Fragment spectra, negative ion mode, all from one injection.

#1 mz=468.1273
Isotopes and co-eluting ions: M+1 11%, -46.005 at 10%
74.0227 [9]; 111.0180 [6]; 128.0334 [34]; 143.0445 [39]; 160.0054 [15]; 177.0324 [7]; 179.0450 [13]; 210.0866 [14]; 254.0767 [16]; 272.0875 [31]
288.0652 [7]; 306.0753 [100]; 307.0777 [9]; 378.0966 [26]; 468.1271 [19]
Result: Composition C16H26N3O11S-; not identified further. Class: Carboxylic acids and derivatives. (p = 0.94). It comes off at 188 s. Energy setting: 30.
Peaks:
- 143.0445 C5H7N2O3-
- 160.0054 C5H6NO3S-
- 177.0324 C5H9N2O3S-
- 179.0450 C8H7N2O3-
- 210.0866 C9H12N3O3-
- 254.0767 C10H12N3O5-
- 272.0875 C10H14N3O6- (loss of C6H12O5S)
- 306.0753 C10H16N3O6S- (loss of C6H10O5)
- 378.0966 C15H22O9S-•
- 468.1271 C16H26N3O11S- (precursor)

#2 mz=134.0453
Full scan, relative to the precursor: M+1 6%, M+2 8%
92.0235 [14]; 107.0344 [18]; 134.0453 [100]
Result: Composition C4H8NO4-; not identified further. (p = 1.00). It comes off at 468 s. Energy setting: 30.
Peaks:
- 107.0344 C3H7O4- (loss of HCN)
- 134.0453 C4H8NO4- (precursor)
Candidates, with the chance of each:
- Lactamide, CC(O)C(N)=O as [M+HCOO]-, p=0.11
- 4-Hydroxy-threonine, NC(C(=O)O)C(O)CO as [M-H]-, p=0.03
- 2-amino-2,3,4-trihydroxybutanal, NC(O)(C=O)C(O)CO as [M-H]-, p=0.03
- not listed, p=0.83

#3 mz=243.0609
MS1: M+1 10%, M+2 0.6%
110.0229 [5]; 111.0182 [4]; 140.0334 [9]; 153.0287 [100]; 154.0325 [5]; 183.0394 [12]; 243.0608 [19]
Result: Composition C9H11N2O6-; not identified further. Class: Nucleoside and nucleotide analogues. (p = 1.00). It comes off at 117 s. Energy setting: 30.
Peaks:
- 153.0287 C6H5N2O3- (loss of C3H6O3)
- 183.0394 C7H7N2O4- (loss of C2H4O2)
- 243.0608 C9H11N2O6- (precursor)

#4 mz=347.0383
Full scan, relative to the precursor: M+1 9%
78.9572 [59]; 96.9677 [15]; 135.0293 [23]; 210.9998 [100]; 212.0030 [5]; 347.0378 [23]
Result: Composition C10H12N4O8P-; not identified further. Class: Purine nucleotides. (p = 1.00). It comes off at 289 s. Energy setting: 30.
Peaks:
- 135.0293 C4H7O5-
- 210.9998 C5H8O7P- (loss of C5H4N4O)
- 347.0378 C10H12N4O8P- (precursor)

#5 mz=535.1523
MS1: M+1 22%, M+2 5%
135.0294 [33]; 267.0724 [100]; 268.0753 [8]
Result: Composition C20H23N8O10-; not identified further. Class: Purine nucleosides. (p = 0.99). It comes off at 480 s. Energy setting: 30.
Peaks:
- 135.0294 C4H7O5-

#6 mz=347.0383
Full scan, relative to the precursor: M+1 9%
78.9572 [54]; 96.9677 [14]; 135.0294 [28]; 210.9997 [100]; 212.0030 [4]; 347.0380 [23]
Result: Composition C10H12N4O8P-; not identified further. Class: Purine nucleotides. (p = 1.00). It comes off at 316 s. Energy setting: 30.
Peaks:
- 135.0294 C4H7O5-
- 210.9997 C5H8O7P- (loss of C5H4N4O)
- 347.0380 C10H12N4O8P- (precursor)

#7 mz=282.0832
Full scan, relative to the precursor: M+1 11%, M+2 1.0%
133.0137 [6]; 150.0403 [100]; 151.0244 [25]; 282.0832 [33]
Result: Likely formula C10H13N5O5 ([M-H]-, ion C10H12N5O5-). (p = 1.00). It comes off at 479 s. Energy setting: 30.
Peaks:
- 133.0137 C4H5O5- (loss of C6H7N5)
- 151.0244 C5H3N4O2- (loss of C5H9NO3)
- 282.0832 C10H12N5O5- (precursor)

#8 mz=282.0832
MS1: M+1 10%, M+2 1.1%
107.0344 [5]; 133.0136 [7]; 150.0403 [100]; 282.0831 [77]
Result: Composition C10H12N5O5-; not identified further. Class: Purine nucleosides. (p = 1.00). It comes off at 374 s. Energy setting: 30.
Peaks:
- 107.0344 C3H7O4- (loss of C7H5N5O)
- 133.0136 C4H5O5- (loss of C6H7N5)
- 282.0831 C10H12N5O5- (precursor)

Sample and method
Sample origin: Homo sapiens
Preparation in this study: Cell extracts dried and redissolved in 50% acetonitrile; UPLC HSS T3 column, water/acetonitrile with 0.1% formic acid gradient; Q-Exactive Plus, positive and negative ESI separately, m/z 70-1050.
Run details: material: colorectal cancer cells; strain: RKO; genotype: SIRT3 knockdown (shSIRT3); treatment: nicotinamide 10 mM for 6 h, then pyruvate deprivation; time: 72 h pyruvate deprivation; method: negative mode, HSS T3 reversed phase
Data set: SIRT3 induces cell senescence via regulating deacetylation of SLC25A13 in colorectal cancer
